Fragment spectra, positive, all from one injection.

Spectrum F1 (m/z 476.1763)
strong (>30%): 134.061 [C8H8NO+] 152.071 [C8H10NO2+]
medium (5-30%): 85.029 [C4H5O2+]
weak (<5%): 127.039 [C6H7O3+] 145.049 [C6H9O4+] 319.879
-> [M+H]+ of C20H29NO12; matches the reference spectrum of NC(=O)C(OC1OC(COC2OC(CO)C(O)C(O)C2O)C(O)C(O)C1O)c1ccccc1. Regioisomers cannot be ruled out by MS2. Compound class: Lipids and lipid-like molecules > Fatty Acyls. RT = 333 s

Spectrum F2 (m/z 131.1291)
strong (>30%): 60.057 72.082 [C4H10N+ (piece *CCCCN)]
medium (5-30%): 114.103 [C5H12N3+ loss of NH3] 131.130 [precursor]
weak (<5%): 97.077
-> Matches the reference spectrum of Agmatine. Formula C5H14N4, ion [M+H]+, structure C(CCCN)NC(=N)N. RT = 600 s

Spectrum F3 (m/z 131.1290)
strong (>30%): 60.057 72.082 [C4H10N+ (piece *CCCCN)]
medium (5-30%): 72.057 90.056 114.103 [C5H12N3+ loss of NH3] 131.130 [precursor]
weak (<5%): 84.045 97.077 114.067
-> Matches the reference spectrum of Agmatine. Formula C5H14N4, ion [M+H]+, structure N=C(N)NCCCCN. Compound class: Organic nitrogen compounds / Organonitrogen compounds. RT = 702 s

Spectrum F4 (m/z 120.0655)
strong (>30%): 103.040 [C4H7O3+ loss of NH3]
medium (5-30%): 57.035 [C3H5O+ loss of CH5NO2] 74.061 84.045 [C4H6NO+ loss of 2 H2O] 85.029 [C4H5O2+ loss of H2O + NH3] 102.056 [C4H8NO2+ loss of H2O] 120.066 [precursor]
-> [M+H]+ of C4H9NO3. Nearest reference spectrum .gamma.-Amino-.beta.-hydroxybutyric acid, C(N)C(O)CC(=O)O; the fit is partial, so an isomer is as likely. Compound class: Carboxylic acids and derivatives. RT = 807 s

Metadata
Sample origin: Sphingomonas_sp
Acquired on: Q Exactive
Preparation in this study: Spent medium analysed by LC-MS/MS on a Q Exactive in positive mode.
Material: spent medium
Strain: URHD0057
Treatment: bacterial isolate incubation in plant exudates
Method: Q Exactive, positive mode, LC-MS/MS
Study: Avena isolates exudates uptake
MassIVE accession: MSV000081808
